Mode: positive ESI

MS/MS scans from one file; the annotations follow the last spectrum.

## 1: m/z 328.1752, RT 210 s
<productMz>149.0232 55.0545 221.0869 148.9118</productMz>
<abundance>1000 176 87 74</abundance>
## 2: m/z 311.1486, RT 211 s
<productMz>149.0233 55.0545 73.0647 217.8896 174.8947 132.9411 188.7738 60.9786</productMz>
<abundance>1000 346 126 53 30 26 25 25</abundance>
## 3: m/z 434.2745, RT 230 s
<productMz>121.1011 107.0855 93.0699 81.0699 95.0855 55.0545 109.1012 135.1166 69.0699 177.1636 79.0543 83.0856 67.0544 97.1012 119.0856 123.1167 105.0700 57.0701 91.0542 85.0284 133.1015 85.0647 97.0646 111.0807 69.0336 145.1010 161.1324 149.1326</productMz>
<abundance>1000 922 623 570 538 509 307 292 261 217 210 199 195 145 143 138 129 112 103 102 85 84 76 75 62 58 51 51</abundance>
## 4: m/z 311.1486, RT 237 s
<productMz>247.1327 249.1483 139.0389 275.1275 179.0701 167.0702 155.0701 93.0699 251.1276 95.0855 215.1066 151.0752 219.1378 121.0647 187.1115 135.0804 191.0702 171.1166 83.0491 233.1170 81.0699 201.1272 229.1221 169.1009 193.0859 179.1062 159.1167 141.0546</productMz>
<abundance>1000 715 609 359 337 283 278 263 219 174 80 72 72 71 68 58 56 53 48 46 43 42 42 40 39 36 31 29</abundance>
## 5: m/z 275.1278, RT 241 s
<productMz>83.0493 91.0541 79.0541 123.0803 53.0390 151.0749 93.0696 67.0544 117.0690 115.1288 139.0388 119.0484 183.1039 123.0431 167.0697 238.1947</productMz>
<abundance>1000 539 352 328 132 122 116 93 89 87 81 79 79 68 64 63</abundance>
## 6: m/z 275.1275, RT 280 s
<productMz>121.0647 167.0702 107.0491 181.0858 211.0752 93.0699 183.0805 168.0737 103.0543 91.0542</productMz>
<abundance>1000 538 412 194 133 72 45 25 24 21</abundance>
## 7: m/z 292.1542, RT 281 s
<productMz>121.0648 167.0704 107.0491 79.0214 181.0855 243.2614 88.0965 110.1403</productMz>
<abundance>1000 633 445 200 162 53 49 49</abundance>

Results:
1 (328.1752): Likely formula C16H22O6 ([M+NH4]+, ion C16H26NO6+).
Structure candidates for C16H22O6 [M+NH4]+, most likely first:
8% bis(2-hydroxybutyl) benzene-1,2-dicarboxylate, CCC(O)COC(=O)c1ccccc1C(=O)OCC(O)CC
4% bis(3-hydroxybutyl) benzene-1,2-dicarboxylate, CC(O)CCOC(=O)c1ccccc1C(=O)OCCC(C)O
4% bis(3-hydroxybutan-2-yl) benzene-1,4-dicarboxylate, CC(O)C(C)OC(=O)c1ccc(C(=O)OC(C)C(C)O)cc1
4% bis(2-hydroxybutyl) benzene-1,4-dicarboxylate, CCC(O)COC(=O)c1ccc(C(=O)OCC(O)CC)cc1
80% not listed
Annotated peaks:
55.0545 C4H7+
149.0232 C8H5O3+
2 (311.1486): Likely formula C16H22O6 ([M+H]+, ion C16H23O6+). (p = 0.99).
Structure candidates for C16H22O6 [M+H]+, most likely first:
15% bis(2-hydroxybutyl) benzene-1,2-dicarboxylate, CCC(O)COC(=O)c1ccccc1C(=O)OCC(O)CC
14% bis(3-hydroxybutyl) benzene-1,2-dicarboxylate, CC(O)CCOC(=O)c1ccccc1C(=O)OCCC(C)O
9% bis(4-hydroxybutyl) benzene-1,2-dicarboxylate, O=C(OCCCCO)c1ccccc1C(=O)OCCCCO
6% bis(3-hydroxy-2-methylpropyl) benzene-1,2-dicarboxylate, CC(CO)COC(=O)c1ccccc1C(=O)OCC(C)CO
56% not listed
Annotated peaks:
55.0545 C4H7+
73.0647 C4H9O+
149.0233 C8H5O3+
3 (434.2745): Likely formula C21H36O8 ([M+NH4]+, ion C21H40NO8+). (p = 0.99).
Annotated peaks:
55.0545 C4H7+
57.0701 C4H9+
67.0544 C5H7+
69.0336 C4H5O+
69.0699 C5H9+
79.0543 C6H7+
81.0699 C6H9+
83.0856 C6H11+
85.0284 C4H5O2+
85.0647 C5H9O+
91.0542 C7H7+
93.0699 C7H9+
95.0855 C7H11+
97.0646 C6H9O+
97.1012 C7H13+
105.0700 C8H9+
107.0855 C8H11+
109.1012 C8H13+
111.0807 C7H11O+
119.0856 C9H11+
121.1011 C9H13+
123.1167 C9H15+
133.1015 C10H13+
135.1166 C10H15+
145.1010 C11H13+
149.1326 C11H17+
161.1324 C12H17+
177.1636 C13H21+
4 (311.1486): Likely formula C16H22O6 ([M+H]+, ion C16H23O6+).
Structure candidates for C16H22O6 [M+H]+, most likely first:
48% COc1cc(C=CCCCCC(O)CC(=O)O)oc(=O)c1C
52% not listed
Annotated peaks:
81.0699 C6H9+
83.0491 C5H7O+
93.0699 C7H9+
95.0855 C7H11+
121.0647 C8H9O+
135.0804 C9H11O+
139.0389 C7H7O3+
151.0752 C9H11O2+
155.0701 C8H11O3+
167.0702 C9H11O3+
169.1009 C13H13+
171.1166 C13H15+
179.0701 C10H11O3+
187.1115 C13H15O+
191.0702 C11H11O3+
201.1272 C14H17O+
215.1066 C14H15O2+ loss of C2H8O4
219.1378 C14H19O2+ loss of C2H4O4
229.1221 C15H17O2+ loss of CH6O4
233.1170 C14H17O3+ loss of C2H6O3
247.1327 C15H19O3+ loss of CH2O2 + H2O
249.1483 C15H21O3+ loss of CH2O3
251.1276 C14H19O4+ loss of C2H4O2
275.1275 C16H19O4+ loss of 2 H2O
5 (275.1278): Ion formula C16H19O4+; adduct and structure open.
Structure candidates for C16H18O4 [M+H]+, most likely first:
5% COc1cc(C=CCCC=CC=CC=O)oc(=O)c1C (in silico)
4% COc1cc(=O)oc(C=CC=CC=CC=CCO)c1C (in silico)
3% COc1cc(C(C)=CC=CC=CC(C)=O)oc(=O)c1C (in silico)
88% not listed
Annotated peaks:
53.0390 C4H5+
67.0544 C5H7+
79.0541 C6H7+
83.0493 C5H7O+
91.0541 C7H7+
93.0696 C7H9+
117.0690 C9H9+
119.0484 C8H7O+
123.0431 C7H7O2+
123.0803 C8H11O+
139.0388 C7H7O3+
151.0749 C9H11O2+
167.0697 C9H11O3+
6 (275.1275): Likely formula C16H18O4 ([M+H]+, ion C16H19O4+). (p = 1.00).
Structure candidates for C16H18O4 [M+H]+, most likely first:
5% 4,4'-Dihydroxy-3,5-dimethoxydihydrostilbene, COc1cc(CCc2ccc(O)cc2)cc(OC)c1O
5% COc1cc(CCc2ccccc2O)cc(O)c1OC
3% COc1cc(CCc2cccc(O)c2)cc(O)c1OC
3% 4-[2-(3-hydroxyphenyl)ethyl]-2,6-dimethoxyphenol, COc1cc(CCc2cccc(O)c2)cc(OC)c1O
84% not listed
Annotated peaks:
93.0699 C7H9+
107.0491 C7H7O+
121.0647 C8H9O+
167.0702 C9H11O3+
181.0858 C10H13O3+ loss of C6H6O
183.0805 C13H11O+ loss of C3H8O3
211.0752 C14H11O2+ loss of C2H8O2
7 (292.1542): Likely formula C16H18O4 ([M+NH4]+, ion C16H22NO4+).
Annotated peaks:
107.0491 C7H7O+
121.0648 C8H9O+
167.0704 C9H11O3+
181.0855 C10H13O3+
